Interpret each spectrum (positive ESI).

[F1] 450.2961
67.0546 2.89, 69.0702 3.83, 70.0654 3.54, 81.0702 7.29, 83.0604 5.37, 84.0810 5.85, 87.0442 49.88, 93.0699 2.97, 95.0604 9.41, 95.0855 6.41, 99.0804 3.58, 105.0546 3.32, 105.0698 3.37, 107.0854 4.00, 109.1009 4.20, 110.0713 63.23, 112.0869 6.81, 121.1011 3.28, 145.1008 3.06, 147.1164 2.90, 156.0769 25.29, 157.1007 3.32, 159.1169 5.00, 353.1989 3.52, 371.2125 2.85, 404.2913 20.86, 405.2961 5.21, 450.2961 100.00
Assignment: Best ion formula, uncertain: C24H40N3O5+. Confidence 0.57. Elutes at 3.3 min.
Peaks:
  m/z 450.2961 C24H40N3O5+ precursor
  m/z 404.2913 C23H38N3O3+ loss of CH2O2
  m/z 159.1169 C12H15+
  m/z 157.1007 C12H13+
  m/z 156.0769 C6H10N3O2+
  m/z 147.1164 C11H15+
  m/z 145.1008 C11H13+
  m/z 112.0869 C5H10N3+
  m/z 110.0713 C5H8N3+
  m/z 109.1009 C8H13+
  m/z 107.0854 C8H11+
  m/z 105.0698 C8H9+
  m/z 105.0546 C4H9O3+
  m/z 99.0804 C6H11O+
  m/z 95.0855 C7H11+
  m/z 95.0604 C5H7N2+
  m/z 93.0699 C7H9+
  m/z 87.0442 C4H7O2+
  m/z 84.0810 C5H10N+
  m/z 83.0604 C4H7N2+
  m/z 81.0702 C6H9+
  m/z 70.0654 C4H8N+
  m/z 69.0702 C5H9+
  m/z 67.0546 C5H7+

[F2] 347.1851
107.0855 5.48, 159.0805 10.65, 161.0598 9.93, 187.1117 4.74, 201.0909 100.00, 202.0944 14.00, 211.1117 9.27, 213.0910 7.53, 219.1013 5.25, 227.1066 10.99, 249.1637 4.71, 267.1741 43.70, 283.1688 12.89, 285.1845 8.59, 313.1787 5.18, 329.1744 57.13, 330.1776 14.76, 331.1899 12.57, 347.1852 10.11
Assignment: Ion formula C20H27O5+; adduct and structure open. Confidence 1.00. Elutes at 3.4 min.
Peaks:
  m/z 347.1852 C20H27O5+ precursor
  m/z 329.1744 C20H25O4+ loss of H2O
  m/z 285.1845 C19H25O2+ loss of CH2O3
  m/z 283.1688 C19H23O2+ loss of CH2O2 + H2O
  m/z 267.1741 C19H23O+ loss of CH4O4
  m/z 249.1637 C19H21+ loss of CH6O5
  m/z 227.1066 C15H15O2+ loss of C5H12O3
  m/z 219.1013 C13H15O3+ loss of C7H12O2
  m/z 213.0910 C14H13O2+ loss of C6H14O3
  m/z 211.1117 C15H15O+ loss of C5H12O4
  m/z 201.0909 C13H13O2+ loss of C7H14O3
  m/z 187.1117 C13H15O+ loss of C7H12O4
  m/z 161.0598 C10H9O2+ loss of C10H18O3
  m/z 159.0805 C11H11O+ loss of C9H16O4
  m/z 107.0855 C8H11+

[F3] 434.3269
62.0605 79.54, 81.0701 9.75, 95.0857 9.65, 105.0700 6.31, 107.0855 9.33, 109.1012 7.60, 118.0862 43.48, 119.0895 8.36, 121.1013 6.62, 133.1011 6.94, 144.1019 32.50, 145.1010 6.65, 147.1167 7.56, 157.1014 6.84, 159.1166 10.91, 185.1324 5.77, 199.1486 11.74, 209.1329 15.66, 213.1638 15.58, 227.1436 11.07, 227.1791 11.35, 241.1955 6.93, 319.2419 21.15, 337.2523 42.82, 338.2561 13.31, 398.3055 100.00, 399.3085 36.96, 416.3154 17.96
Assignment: Ion formula C26H44NO4+; adduct and structure open. Confidence 1.00. Elutes at 3.4 min.
Peaks:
  m/z 416.3154 C26H42NO3+ loss of H2O
  m/z 398.3055 C26H40NO2+ loss of 2 H2O
  m/z 337.2523 C24H33O+ loss of C2H11NO3
  m/z 319.2419 C24H31+ loss of C2H13NO4
  m/z 241.1955 C18H25+ loss of C8H19NO4
  m/z 227.1791 C17H23+
  m/z 227.1436 C16H19O+
  m/z 213.1638 C16H21+
  m/z 209.1329 C16H17+
  m/z 199.1486 C15H19+
  m/z 185.1324 C14H17+
  m/z 159.1166 C12H15+
  m/z 157.1014 C12H13+
  m/z 147.1167 C11H15+
  m/z 145.1010 C11H13+
  m/z 144.1019 C7H14NO2+
  m/z 118.0862 C5H12NO2+
  m/z 109.1012 C8H13+
  m/z 107.0855 C8H11+
  m/z 105.0700 C8H9+
  m/z 95.0857 C7H11+
  m/z 81.0701 C6H9+
  m/z 62.0605 C2H8NO+

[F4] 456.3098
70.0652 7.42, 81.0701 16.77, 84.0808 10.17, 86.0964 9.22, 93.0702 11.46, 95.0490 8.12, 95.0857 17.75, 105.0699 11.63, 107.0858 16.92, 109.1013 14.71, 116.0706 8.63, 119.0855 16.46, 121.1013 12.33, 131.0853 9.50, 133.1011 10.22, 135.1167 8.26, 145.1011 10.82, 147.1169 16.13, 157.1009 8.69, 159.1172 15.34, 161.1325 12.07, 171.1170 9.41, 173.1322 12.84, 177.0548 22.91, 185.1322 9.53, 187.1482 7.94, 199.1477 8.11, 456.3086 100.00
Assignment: Ion formula C26H43NNaO4+; adduct and structure open. This ion alone may not settle the call. Confidence 0.94. Elutes at 3.4 min.
Peaks:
  m/z 456.3086 C26H43NNaO4+ precursor
  m/z 199.1477 C15H19+
  m/z 187.1482 C14H19+
  m/z 185.1322 C14H17+
  m/z 177.0548 C10H9O3+
  m/z 173.1322 C13H17+
  m/z 171.1170 C13H15+
  m/z 161.1325 C12H17+
  m/z 159.1172 C12H15+
  m/z 157.1009 C12H13+
  m/z 147.1169 C11H15+
  m/z 145.1011 C11H13+
  m/z 135.1167 C10H15+
  m/z 131.0853 C10H11+
  m/z 119.0855 C9H11+
  m/z 116.0706 C5H10NO2+
  m/z 109.1013 C8H13+
  m/z 107.0858 C8H11+
  m/z 105.0699 C8H9+
  m/z 95.0857 C7H11+
  m/z 95.0490 C6H7O+
  m/z 93.0702 C7H9+
  m/z 86.0964 C5H12N+
  m/z 84.0808 C5H10N+
  m/z 81.0701 C6H9+
  m/z 70.0652 C4H8N+

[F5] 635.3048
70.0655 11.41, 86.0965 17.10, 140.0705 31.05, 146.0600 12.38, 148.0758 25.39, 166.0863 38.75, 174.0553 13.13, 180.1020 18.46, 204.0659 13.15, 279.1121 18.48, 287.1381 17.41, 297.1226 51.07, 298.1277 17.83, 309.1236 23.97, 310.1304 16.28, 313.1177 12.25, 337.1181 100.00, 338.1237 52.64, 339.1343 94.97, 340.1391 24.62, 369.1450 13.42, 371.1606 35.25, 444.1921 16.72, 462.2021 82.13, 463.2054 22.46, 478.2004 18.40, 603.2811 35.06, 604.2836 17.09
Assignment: Ion C34H43N4O8+, likely [M+H]+ of C34H42N4O8; structure open. Class: Tetrapyrroles and derivatives. Confidence 0.91. Elutes at 3.4 min.
Chance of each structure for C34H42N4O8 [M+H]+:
  0.12 CCC1=C(C)C(Cc2[nH]c(C3c4[nH]c(CC5NC(=O)C(C)=C5CCO)c(C)c4C(=O)C3C(=O)OC)c(CCC(=O)O)c2C)NC1=O (in silico)
  0.88 something else
Peaks:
  m/z 603.2811 C33H39N4O7+ loss of CH4O
  m/z 462.2021 C26H28N3O5+ loss of C8H15NO3
  m/z 444.1921 C26H26N3O4+ loss of C8H17NO4
  m/z 371.1606 C20H23N2O5+
  m/z 369.1450 C20H21N2O5+
  m/z 339.1343 C19H19N2O4+
  m/z 338.1237 C16H20NO7+
  m/z 337.1181 C19H17N2O4+
  m/z 313.1177 C17H17N2O4+
  m/z 310.1304 C15H20NO6+
  m/z 309.1236 C18H17N2O3+
  m/z 297.1226 C17H17N2O3+
  m/z 287.1381 C16H19N2O3+
  m/z 279.1121 C17H15N2O2+
  m/z 204.0659 C11H10NO3+
  m/z 180.1020 C10H14NO2+
  m/z 174.0553 C10H8NO2+
  m/z 166.0863 C9H12NO2+
  m/z 148.0758 C9H10NO+
  m/z 146.0600 C9H8NO+
  m/z 140.0705 C7H10NO2+
  m/z 86.0965 C5H12N+
  m/z 70.0655 C4H8N+

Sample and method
Organism or sample type: Mus musculus
Acquired on: Q Exactive
Preparation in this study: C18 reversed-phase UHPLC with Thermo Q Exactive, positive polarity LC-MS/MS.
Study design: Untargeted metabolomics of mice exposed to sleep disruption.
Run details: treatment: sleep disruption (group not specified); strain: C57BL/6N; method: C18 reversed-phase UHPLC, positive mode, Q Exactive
Dataset: ONR MouseStudy
Repository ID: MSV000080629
